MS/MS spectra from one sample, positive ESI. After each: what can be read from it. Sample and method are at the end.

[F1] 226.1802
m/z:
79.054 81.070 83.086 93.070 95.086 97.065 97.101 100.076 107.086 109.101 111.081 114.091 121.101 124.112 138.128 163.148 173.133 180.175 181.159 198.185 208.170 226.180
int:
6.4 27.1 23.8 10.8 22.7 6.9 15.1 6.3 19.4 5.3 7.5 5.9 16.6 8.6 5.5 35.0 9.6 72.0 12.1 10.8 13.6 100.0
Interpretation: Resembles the [M+H-H2O]+ spectrum of Brassylic acid (O=C(O)CCCCCCCCCCCC(=O)O, m/z 227.1642); the precursor differs by +HN -O. 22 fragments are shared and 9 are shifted. Ion formula C13H24NO2+. Most simply O replaced by NH (such as acid to amide), position undetermined. The formula is firmer than the structure. It comes off at 447 s.
Fragment ions: 79.054 = C6H7+ loss of C7H17NO2; 81.070 = C6H9+ loss of C7H15NO2; 83.086 = C6H11+ loss of C7H13NO2; 93.070 = C7H9+ loss of C6H15NO2; 95.086 = C7H11+ loss of C6H13NO2; 97.065 = C6H9O+ loss of C7H15NO; 97.101 = C7H13+ loss of C6H11NO2; 100.076 = C5H10NO+ loss of C8H14O; 107.086 = C8H11+ loss of C5H13NO2; 109.101 = C8H13+ loss of C5H11NO2; 111.081 = C7H11O+ loss of C6H13NO; 114.091 = C6H12NO+ loss of C7H12O; 121.101 = C9H13+ loss of C4H11NO2; 124.112 = C8H14N+ loss of C5H10O2; 138.128 = C9H16N+ loss of C4H8O2; 163.148 = C12H19+ loss of CH5NO2; 173.133 = C13H17+ loss of 2 H2O + NH3; 180.175 = C12H22N+ loss of CH2O2; 181.159 = C12H21O+ loss of CH3NO; 208.170 = C13H22NO+ loss of H2O; 226.180 = precursor

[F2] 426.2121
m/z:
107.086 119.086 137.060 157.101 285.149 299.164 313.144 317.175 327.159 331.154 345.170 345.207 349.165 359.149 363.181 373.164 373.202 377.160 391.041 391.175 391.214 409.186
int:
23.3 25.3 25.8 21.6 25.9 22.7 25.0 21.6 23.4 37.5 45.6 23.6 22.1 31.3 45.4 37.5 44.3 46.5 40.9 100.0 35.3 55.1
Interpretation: Likely formula C21H28O8 ([M+NH4]+, ion C21H32NO8+). Confidence 0.96. It comes off at 449 s.
Fragment ions: 107.086 = C8H11+; 119.086 = C9H11+; 137.060 = C8H9O2+; 157.101 = C12H13+; 285.149 = C18H21O3+ loss of C3H11NO5; 299.164 = C19H23O3+ loss of C2H9NO5; 313.144 = C19H21O4+ loss of C2H11NO4; 317.175 = C19H25O4+ loss of C2H7NO4; 327.159 = C20H23O4+ loss of CH9NO4; 331.154 = C19H23O5+ loss of C2H9NO3; 345.170 = C20H25O5+ loss of CH7NO3; 349.165 = C19H25O6+ loss of C2H7NO2; 359.149 = C20H23O6+ loss of CH9NO2; 363.181 = C20H27O6+ loss of CH5NO2; 373.164 = C21H25O6+ loss of 2 H2O + NH3; 377.160 = C20H25O7+ loss of CH7NO; 391.175 = C21H27O7+ loss of H2O + NH3; 409.186 = C21H29O8+ loss of NH3

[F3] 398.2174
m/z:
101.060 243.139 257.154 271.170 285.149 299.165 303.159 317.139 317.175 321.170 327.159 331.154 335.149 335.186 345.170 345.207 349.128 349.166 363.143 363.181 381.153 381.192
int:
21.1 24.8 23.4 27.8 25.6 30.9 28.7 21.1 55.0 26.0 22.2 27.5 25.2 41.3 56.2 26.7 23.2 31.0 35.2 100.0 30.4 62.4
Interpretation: Likely formula C20H28O7 ([M+NH4]+, ion C20H32NO7+). Confidence 0.96. It comes off at 446 s.
Fragment ions: 101.060 = C5H9O2+; 257.154 = C17H21O2+ loss of C3H11NO5; 271.170 = C18H23O2+ loss of C2H9NO5; 285.149 = C18H21O3+ loss of C2H11NO4; 299.165 = C19H23O3+ loss of CH9NO4; 303.159 = C18H23O4+ loss of C2H9NO3; 317.139 = C18H21O5+ loss of C2H11NO2; 317.175 = C19H25O4+ loss of CH7NO3; 321.170 = C18H25O5+ loss of C2H7NO2; 327.159 = C20H23O4+ loss of H9NO3; 331.154 = C19H23O5+ loss of CH9NO2; 335.149 = C18H23O6+ loss of C2H9NO; 335.186 = C19H27O5+ loss of CH5NO2; 345.170 = C20H25O5+ loss of 2 H2O + NH3; 349.166 = C19H25O6+ loss of CH7NO; 363.181 = C20H27O6+ loss of H2O + NH3; 381.192 = C20H29O7+ loss of NH3

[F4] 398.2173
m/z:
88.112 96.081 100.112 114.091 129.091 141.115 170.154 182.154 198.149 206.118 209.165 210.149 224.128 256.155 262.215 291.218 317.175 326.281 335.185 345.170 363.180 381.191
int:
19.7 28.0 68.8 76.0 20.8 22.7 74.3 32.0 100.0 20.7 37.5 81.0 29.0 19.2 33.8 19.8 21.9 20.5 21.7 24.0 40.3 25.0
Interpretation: Composition C20H32NO7+; not identified further. Confidence 1.00. It comes off at 451 s.
Fragment ions: 129.091 = C7H13O2+; 170.154 = C10H20NO+; 182.154 = C11H20NO+; 198.149 = C11H20NO2+; 206.118 = C12H16NO2+ loss of C8H16O5; 210.149 = C12H20NO2+ loss of C8H12O5; 224.128 = C12H18NO3+ loss of C8H14O4; 256.155 = C13H22NO4+ loss of C7H10O3; 317.175 = C19H25O4+ loss of CH7NO3; 335.185 = C19H27O5+ loss of CH5NO2; 345.170 = C20H25O5+ loss of 2 H2O + NH3; 363.180 = C20H27O6+ loss of H2O + NH3; 381.191 = C20H29O7+ loss of NH3

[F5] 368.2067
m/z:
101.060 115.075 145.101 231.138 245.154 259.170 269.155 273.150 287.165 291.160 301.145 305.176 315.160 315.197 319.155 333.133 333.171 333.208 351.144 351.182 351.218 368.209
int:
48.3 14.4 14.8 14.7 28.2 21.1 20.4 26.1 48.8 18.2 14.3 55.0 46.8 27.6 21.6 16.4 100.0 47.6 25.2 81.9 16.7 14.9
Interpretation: Likely formula C19H26O6 ([M+NH4]+, ion C19H30NO6+). Confidence 0.98. It comes off at 451 s.
Fragment ions: 101.060 = C5H9O2+; 115.075 = C6H11O2+; 145.101 = C11H13+; 231.138 = C15H19O2+ loss of C4H11NO4; 245.154 = C16H21O2+ loss of C3H9NO4; 259.170 = C17H23O2+ loss of C2H7NO4; 273.150 = C17H21O3+ loss of C2H9NO3; 287.165 = C18H23O3+ loss of CH7NO3; 291.160 = C17H23O4+ loss of C2H7NO2; 305.176 = C18H25O4+ loss of CH5NO2; 315.160 = C19H23O4+ loss of 2 H2O + NH3; 333.171 = C19H25O5+ loss of H2O + NH3; 368.209 = precursor

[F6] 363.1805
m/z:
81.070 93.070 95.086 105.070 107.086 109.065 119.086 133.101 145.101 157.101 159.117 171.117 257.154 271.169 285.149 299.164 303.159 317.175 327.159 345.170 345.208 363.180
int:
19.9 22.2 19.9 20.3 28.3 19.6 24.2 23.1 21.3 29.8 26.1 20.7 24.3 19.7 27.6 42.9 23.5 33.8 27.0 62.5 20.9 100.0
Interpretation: Composition C20H27O6+; not identified further. Confidence 1.00. It comes off at 454 s.
Fragment ions: 81.070 = C6H9+; 93.070 = C7H9+; 95.086 = C7H11+; 105.070 = C8H9+; 107.086 = C8H11+; 109.065 = C7H9O+; 119.086 = C9H11+; 133.101 = C10H13+; 145.101 = C11H13+; 157.101 = C12H13+; 159.117 = C12H15+; 171.117 = C13H15+ loss of C7H12O6; 257.154 = C17H21O2+ loss of C3H6O4; 271.169 = C18H23O2+ loss of C2H4O4; 285.149 = C18H21O3+ loss of C2H6O3; 299.164 = C19H23O3+ loss of CH2O2 + H2O; 303.159 = C18H23O4+ loss of C2H4O2; 317.175 = C19H25O4+ loss of CH2O2; 327.159 = C20H23O4+ loss of 2 H2O; 345.170 = C20H25O5+ loss of H2O; 363.180 = precursor

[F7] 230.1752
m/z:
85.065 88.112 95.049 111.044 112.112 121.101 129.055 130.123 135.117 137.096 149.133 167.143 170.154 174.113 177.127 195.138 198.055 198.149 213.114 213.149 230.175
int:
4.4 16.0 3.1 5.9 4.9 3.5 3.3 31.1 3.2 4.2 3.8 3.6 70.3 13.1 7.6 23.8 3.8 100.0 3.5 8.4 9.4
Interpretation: Composition C12H24NO3+; not identified further. Confidence 1.00. It comes off at 437 s.
Fragment ions: 85.065 = C5H9O+ loss of C7H15NO2; 88.112 = C5H14N+ loss of C7H10O3; 111.044 = C6H7O2+ loss of C6H17NO; 112.112 = C7H14N+ loss of C5H10O3; 130.123 = C7H16NO+ loss of C5H8O2; 137.096 = C9H13O+ loss of C3H11NO2; 170.154 = C10H20NO+ loss of C2H4O2; 174.113 = C8H16NO3+ loss of C4H8; 177.127 = C12H17O+ loss of 2 H2O + NH3; 195.138 = C12H19O2+ loss of H2O + NH3; 198.149 = C11H20NO2+ loss of CH4O; 213.149 = C12H21O3+ loss of NH3; 230.175 = precursor

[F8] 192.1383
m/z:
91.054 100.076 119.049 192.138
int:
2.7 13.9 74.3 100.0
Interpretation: Best structure, with high confidence: DEET, CCN(CC)C(=O)c1cccc(C)c1 (C12H17NO, [M+H]+). Class: Benzene and substituted derivatives. Confidence 0.94. It comes off at 454 s.
Chance of each structure for C12H17NO [M+H]+: DEET, CCN(CC)C(=O)c1cccc(C)c1, p=0.94; none of these, p=0.06
Fragment ions: 100.076 = C5H10NO+ loss of C7H8; 119.049 = C8H7O+ loss of C4H11N; 192.138 = precursor

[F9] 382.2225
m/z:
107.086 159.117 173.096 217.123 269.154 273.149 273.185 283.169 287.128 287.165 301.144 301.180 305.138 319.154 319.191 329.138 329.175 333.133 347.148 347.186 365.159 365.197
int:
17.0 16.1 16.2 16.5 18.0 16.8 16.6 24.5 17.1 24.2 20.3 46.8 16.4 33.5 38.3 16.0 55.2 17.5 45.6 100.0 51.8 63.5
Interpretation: Likely formula C20H28O6 ([M+NH4]+, ion C20H32NO6+). Confidence 0.97. It comes off at 453 s.
Fragment ions: 107.086 = C8H11+; 159.117 = C12H15+; 173.096 = C12H13O+; 217.123 = C14H17O2+ loss of C6H15NO4; 269.154 = C18H21O2+ loss of C2H11NO4; 273.149 = C17H21O3+ loss of C3H11NO3; 273.185 = C18H25O2+ loss of C2H7NO4; 283.169 = C19H23O2+ loss of CH9NO4; 287.128 = C17H19O4+ loss of C3H13NO2; 287.165 = C18H23O3+ loss of C2H9NO3; 301.144 = C18H21O4+ loss of C2H11NO2; 301.180 = C19H25O3+ loss of CH7NO3; 305.138 = C17H21O5+ loss of C3H11NO; 319.154 = C18H23O5+ loss of C2H9NO; 319.191 = C19H27O4+ loss of CH5NO2; 329.175 = C20H25O4+ loss of 2 H2O + NH3; 347.186 = C20H27O5+ loss of H2O + NH3; 365.197 = C20H29O6+ loss of NH3

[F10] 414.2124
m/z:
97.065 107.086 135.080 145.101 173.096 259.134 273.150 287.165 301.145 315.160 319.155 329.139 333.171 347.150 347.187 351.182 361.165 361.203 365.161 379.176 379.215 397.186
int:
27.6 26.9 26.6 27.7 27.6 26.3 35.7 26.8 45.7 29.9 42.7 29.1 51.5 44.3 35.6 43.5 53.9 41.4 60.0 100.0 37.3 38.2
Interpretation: Likely formula C20H28O8 ([M+NH4]+, ion C20H32NO8+). Confidence 0.97. It comes off at 452 s.
Fragment ions: 97.065 = C6H9O+; 107.086 = C8H11+; 135.080 = C9H11O+; 145.101 = C11H13+; 173.096 = C12H13O+; 287.165 = C18H23O3+ loss of C2H9NO5; 301.145 = C18H21O4+ loss of C2H11NO4; 315.160 = C19H23O4+ loss of CH9NO4; 319.155 = C18H23O5+ loss of C2H9NO3; 329.139 = C19H21O5+ loss of CH11NO3; 333.171 = C19H25O5+ loss of CH7NO3; 347.150 = C19H23O6+ loss of CH9NO2; 351.182 = C19H27O6+ loss of CH5NO2; 361.165 = C20H25O6+ loss of 2 H2O + NH3; 365.161 = C19H25O7+ loss of CH7NO; 379.176 = C20H27O7+ loss of H2O + NH3; 397.186 = C20H29O8+ loss of NH3

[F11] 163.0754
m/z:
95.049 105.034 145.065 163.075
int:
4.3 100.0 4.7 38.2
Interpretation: Composition C10H11O2+; not identified further. Confidence 1.00. It comes off at 453 s.
Fragment ions: 95.049 = C6H7O+ loss of C4H4O; 105.034 = C7H5O+ loss of C3H6O; 145.065 = C10H9O+ loss of H2O; 163.075 = precursor

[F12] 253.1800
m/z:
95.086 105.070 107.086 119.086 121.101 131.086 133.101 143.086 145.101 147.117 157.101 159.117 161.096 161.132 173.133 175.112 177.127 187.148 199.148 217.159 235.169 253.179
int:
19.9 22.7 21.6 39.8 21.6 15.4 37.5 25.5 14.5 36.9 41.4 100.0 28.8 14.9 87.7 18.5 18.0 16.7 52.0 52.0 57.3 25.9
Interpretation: Likely formula C15H24O3 ([M+H]+, ion C15H25O3+). Confidence 0.84. It comes off at 450 s.
Fragment ions: 95.086 = C7H11+ loss of C8H14O3; 105.070 = C8H9+ loss of C7H16O3; 107.086 = C8H11+ loss of C7H14O3; 119.086 = C9H11+ loss of C6H14O3; 121.101 = C9H13+ loss of C6H12O3; 131.086 = C10H11+ loss of C5H14O3; 133.101 = C10H13+ loss of C5H12O3; 147.117 = C11H15+ loss of C4H10O3; 157.101 = C12H13+ loss of C3H12O3; 159.117 = C12H15+ loss of C3H10O3; 161.132 = C12H17+ loss of C3H8O3; 173.133 = C13H17+ loss of C2H8O3; 175.112 = C12H15O+ loss of C3H10O2; 177.127 = C12H17O+ loss of C3H8O2; 187.148 = C14H19+ loss of CH6O3; 199.148 = C15H19+ loss of 3 H2O; 217.159 = C15H21O+ loss of 2 H2O; 235.169 = C15H23O2+ loss of H2O; 253.179 = precursor

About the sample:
Source given for the study: environmental samples
Instrument: Q Exactive
Study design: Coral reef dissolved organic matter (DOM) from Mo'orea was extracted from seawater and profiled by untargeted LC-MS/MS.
Setting: coral reef, Mo'orea
Material: seawater DOM (PPL extract)
Method: Q Exactive LC-MS/MS, PPL extract
Study: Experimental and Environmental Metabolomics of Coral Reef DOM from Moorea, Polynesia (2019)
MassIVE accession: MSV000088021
